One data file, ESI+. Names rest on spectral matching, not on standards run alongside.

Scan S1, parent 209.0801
strong (>30%): 131.049 [C9H7O+] 135.044 [C8H7O2+] 149.060 [C9H9O2+]
medium (5-30%): 90.055 91.054 [C7H7+] 105.070 [C8H9+] 107.086 [C8H11+] 121.101 [C9H13+] 123.044 [C7H7O2+] 145.101 147.044 [C9H7O2+] 149.096 163.076 [C10H11O2+] 163.112 167.070 [C9H11O3+] 190.050 191.070 [C11H11O3+] 191.107
-> Composition C11H13O4+; not identified further. (p = 0.92). tR 8.9 min.

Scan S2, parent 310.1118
strong (>30%): 121.029 [C7H5O2+] 167.034 [C8H7O4+] 197.044 [C9H9O5+] 274.092 [C11H16NO7+]
medium (5-30%): 60.045 [C2H6NO+] 103.039 [C4H7O3+] 112.039 [C5H6NO2+] 130.050 [C5H8NO3+] 150.055 [C8H8NO2+] 151.039 [C8H7O3+] 154.051 [C7H8NO3+] 172.061 [C7H10NO4+] 179.034 [C9H7O4+] 196.060 [C9H10NO4+] 232.082 [C9H14NO6+] 250.092 [C9H16NO7+] 256.082 [C11H14NO6+] 292.103 [C11H18NO8+]
-> Neutral formula C11H19NO9 ([M+H]+); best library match N-acetylneuraminate, SMILES CC(O)=NC1C(O)CC(O)(C(=O)O)OC1C(O)C(O)CO. The isomer Aceneuramic acid (CC(=O)NC(C(O)CC(=O)C(=O)O)C(O)C(O)C(O)CO) fits about as well. tR 8.9 min.

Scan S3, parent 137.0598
strong (>30%): 91.054 [C7H7+] 137.060 [precursor]
medium (5-30%): 81.070 [C6H9+] 109.065 [C7H9O+] 122.036 [C7H6O2+•]
weak (<5%): 58.029 67.055 [C5H7+] 79.054 [C6H7+] 92.058 93.070 [C7H9+] 94.041 [C6H6O+•] 95.049 [C6H7O+] 95.086 105.034 [C7H5O+] 109.101 119.049 [C8H7O+] 120.045 128.951
-> Composition C8H9O2+; not identified further. Possibly formed in the source. (p = 1.00). tR 9.0 min.

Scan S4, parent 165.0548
strong (>30%): 147.044 [C9H7O2+]
medium (5-30%): 91.054 [C7H7+] 95.049 [C6H7O+] 119.049 [C8H7O+] 123.044 [C7H7O2+] 137.060 [C8H9O2+] 138.055
weak (<5%): 67.055 [C5H7+] 93.070 103.054 105.034 105.070 119.085 120.081 137.096 142.967 148.048 165.055 [precursor]
-> Composition C9H9O3+; not identified further. Class: Cinnamic acids and derivatives. Possibly formed in the source. (p = 1.00). tR 8.9 min.

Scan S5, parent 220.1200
strong (>30%): 84.045 [C4H6NO+] 90.055 [C3H8NO2+] 91.054 [C7H7+] 102.055 [C4H8NO2+] 105.034 [C7H5O+] 202.107 [C9H16NO4+] 220.119 [precursor]
medium (5-30%): 95.086 [C7H11+] 105.070 [C8H9+] 109.101 [C8H13+] 116.035 [C4H6NO3+] 119.086 120.081 [C8H10N+] 131.049 [C9H7O+] 136.076 [C8H10NO+] 159.117 161.133 184.097 [C9H14NO3+]
-> Composition C9H18NO5+; not identified further. (p = 0.92). tR 9.0 min.

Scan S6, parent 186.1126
strong (>30%): 83.086 [C6H11+] 126.091 [C7H12NO+]
medium (5-30%): 55.055 [C4H7+] 72.937 111.081 [C7H11O+] 113.964 125.107 127.095 131.974 143.118
weak (<5%): 76.040 [C2H6NO2+] 84.089 90.948 98.060 [C5H8NO+] 100.076 [C5H10NO+] 119.975 153.055 186.113 [precursor]
-> Composition C9H16NO3+; not identified further. (p = 0.99). tR 9.0 min.

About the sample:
Species: Homo sapiens
MS platform: Q Exactive
Method: C18 positive ESI, Q Exactive
Material: urine
Clinical group: healthy
Extract: methanol
Dataset: Amerindians UrbanizationGradient
MassIVE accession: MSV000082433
